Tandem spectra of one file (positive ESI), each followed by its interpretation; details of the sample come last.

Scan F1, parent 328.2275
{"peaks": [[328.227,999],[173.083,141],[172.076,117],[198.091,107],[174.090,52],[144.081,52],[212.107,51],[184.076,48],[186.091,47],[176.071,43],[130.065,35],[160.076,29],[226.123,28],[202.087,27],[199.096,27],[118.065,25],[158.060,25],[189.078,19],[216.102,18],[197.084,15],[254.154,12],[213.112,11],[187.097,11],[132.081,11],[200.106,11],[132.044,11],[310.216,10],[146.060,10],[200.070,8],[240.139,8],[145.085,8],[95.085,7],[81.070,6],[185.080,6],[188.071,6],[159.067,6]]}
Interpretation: Formula only (level 4): C21H29NO2, [M+H]+. It comes off at 12.4 min.
Peak formulas, by exact mass: m/z 328.227 C21H30NO2+ precursor; m/z 310.216 C21H28NO+ (loss of H2O); m/z 254.154 C17H20NO+ (loss of C4H10O); m/z 240.139 C16H18NO+ (loss of C5H12O); m/z 226.123 C15H16NO+ (loss of C6H14O); m/z 216.102 C13H14NO2+ (loss of C8H16); m/z 212.107 C14H14NO+ (loss of C7H16O); m/z 202.087 C12H12NO2+ (loss of C9H18); m/z 200.106 C13H14NO+ (loss of C8H16O); m/z 200.070 C12H10NO2+ (loss of C9H20); m/z 198.091 C13H12NO+ (loss of C8H18O); m/z 188.071 C11H10NO2+ (loss of C10H20); m/z 186.091 C12H12NO+ (loss of C9H18O); m/z 184.076 C12H10NO+ (loss of C9H20O); m/z 176.071 C10H10NO2+ (loss of C11H20); m/z 174.090 C11H12NO+ (loss of C10H18O); m/z 172.076 C11H10NO+ (loss of C10H20O); m/z 160.076 C10H10NO+ (loss of C11H20O); m/z 158.060 C10H8NO+ (loss of C11H22O); m/z 146.060 C9H8NO+ (loss of C12H22O); m/z 144.081 C10H10N+ (loss of C11H20O2); m/z 132.081 C9H10N+ (loss of C12H20O2); m/z 132.044 C8H6NO+ (loss of C13H24O); m/z 130.065 C9H8N+ (loss of C12H22O2); m/z 118.065 C8H8N+; m/z 95.085 C7H11+; m/z 81.070 C6H9+

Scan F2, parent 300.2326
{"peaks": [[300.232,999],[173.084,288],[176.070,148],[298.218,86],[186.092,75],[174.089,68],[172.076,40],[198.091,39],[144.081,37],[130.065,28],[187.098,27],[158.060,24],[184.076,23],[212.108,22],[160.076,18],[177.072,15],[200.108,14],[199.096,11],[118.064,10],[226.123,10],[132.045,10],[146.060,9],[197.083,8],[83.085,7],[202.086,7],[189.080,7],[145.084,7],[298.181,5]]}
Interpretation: C20H30NO+; most likely C20H29NO as [M+H]+. No structure assigned. Class: Quinolines and derivatives. Estimated probability 0.99. It comes off at 12.3 min.
Peak formulas, by exact mass: m/z 300.232 C20H30NO+ precursor; m/z 200.108 C13H14NO+ (loss of C7H16); m/z 186.092 C12H12NO+ (loss of C8H18); m/z 172.076 C11H10NO+ (loss of C9H20); m/z 160.076 C10H10NO+ (loss of C10H20); m/z 158.060 C10H8NO+ (loss of C10H22); m/z 144.081 C10H10N+ (loss of C10H20O); m/z 130.065 C9H8N+ (loss of C11H22O)
Candidates for C20H29NO [M+H]+, with the chance of each: 2-decyl-3-methyl-1H-quinolin-4-one, CCCCCCCCCCc1[nH]c2ccccc2c(=O)c1C (in silico): 0.19; 2-Undecyl-4(1H)-quinolinone, CCCCCCCCCCCc1cc(=O)c2ccccc2[nH]1: 0.04; CCCCCCCCCCc1cc(OC)c2ccccc2n1: 0.04; 2-(6,7-dimethyloctyl)-3-methyl-1H-quinolin-4-one, Cc1c(CCCCCC(C)C(C)C)[nH]c2ccccc2c1=O: 0.04; 1-methyl-2-n-decylquinolin-4(1h)-one, CCCCCCCCCCc1cc(=O)c2ccccc2n1C: 0.03; something else: 0.66

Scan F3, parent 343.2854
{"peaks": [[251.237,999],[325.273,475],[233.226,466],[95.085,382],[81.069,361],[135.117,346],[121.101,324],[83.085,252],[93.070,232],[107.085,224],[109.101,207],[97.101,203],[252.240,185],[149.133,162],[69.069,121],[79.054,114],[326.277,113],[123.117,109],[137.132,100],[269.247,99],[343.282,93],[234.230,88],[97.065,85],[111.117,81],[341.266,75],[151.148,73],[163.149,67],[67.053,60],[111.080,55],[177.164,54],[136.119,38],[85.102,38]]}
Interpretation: Lipid MG 17:1 (C20H38O4, [M+H]+); chains and positions are not fixed. Estimated probability 0.98. It comes off at 14.2 min.
Peak formulas, by exact mass: m/z 343.282 C20H39O4+ precursor; m/z 325.273 C20H37O3+ (loss of H2O); m/z 269.247 C17H33O2+ (loss of C3H6O2); m/z 251.237 C17H31O+ (loss of C3H8O3); m/z 233.226 C17H29+ (loss of C3H10O4); m/z 177.164 C13H21+ (loss of C7H18O4); m/z 163.149 C12H19+ (loss of C8H20O4); m/z 151.148 C11H19+ (loss of C9H20O4); m/z 149.133 C11H17+ (loss of C9H22O4); m/z 137.132 C10H17+; m/z 135.117 C10H15+; m/z 123.117 C9H15+; m/z 121.101 C9H13+; m/z 111.117 C8H15+; m/z 111.080 C7H11O+; m/z 109.101 C8H13+; m/z 107.085 C8H11+; m/z 97.101 C7H13+; m/z 97.065 C6H9O+; m/z 95.085 C7H11+; m/z 93.070 C7H9+; m/z 83.085 C6H11+; m/z 81.069 C6H9+; m/z 79.054 C6H7+; m/z 69.069 C5H9+; m/z 67.053 C5H7+

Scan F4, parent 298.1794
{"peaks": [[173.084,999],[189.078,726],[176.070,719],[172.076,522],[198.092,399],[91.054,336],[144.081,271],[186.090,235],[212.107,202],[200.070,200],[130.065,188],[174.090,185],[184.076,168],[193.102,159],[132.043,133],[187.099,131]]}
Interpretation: The ion is C19H24NO2+. Class: Quinolines and derivatives. Estimated probability 0.99. It comes off at 12.5 min.
Peak formulas, by exact mass: m/z 212.107 C14H14NO+ (loss of C5H10O); m/z 200.070 C12H10NO2+ (loss of C7H14); m/z 198.092 C13H12NO+ (loss of C6H12O); m/z 193.102 C15H13+ (loss of C4H11NO2); m/z 186.090 C12H12NO+ (loss of C7H12O); m/z 184.076 C12H10NO+ (loss of C7H14O); m/z 176.070 C10H10NO2+ (loss of C9H14); m/z 174.090 C11H12NO+ (loss of C8H12O); m/z 172.076 C11H10NO+ (loss of C8H14O); m/z 144.081 C10H10N+ (loss of C9H14O2); m/z 132.043 C8H6NO+ (loss of C11H18O); m/z 130.065 C9H8N+ (loss of C10H16O2); m/z 91.054 C7H7+

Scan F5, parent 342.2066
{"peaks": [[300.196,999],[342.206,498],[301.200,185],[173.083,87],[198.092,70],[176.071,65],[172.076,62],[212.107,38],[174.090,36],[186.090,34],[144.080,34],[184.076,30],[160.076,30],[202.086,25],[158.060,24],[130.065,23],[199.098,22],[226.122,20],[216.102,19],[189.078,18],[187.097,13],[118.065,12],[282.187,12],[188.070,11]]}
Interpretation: The ion is C21H28NO3+. Class: Quinolines and derivatives. Estimated probability 0.94. It comes off at 12.4 min.
Peak formulas, by exact mass: m/z 342.206 C21H28NO3+ precursor; m/z 300.196 C19H26NO2+ (loss of C2H2O); m/z 198.092 C13H12NO+ (loss of C8H16O2); m/z 176.071 C10H10NO2+ (loss of C11H18O); m/z 172.076 C11H10NO+ (loss of C10H18O2)

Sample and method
Source: Burkholderia thailandensis
Mass spectrometer: impact II
Run details: material: bacterial culture extract
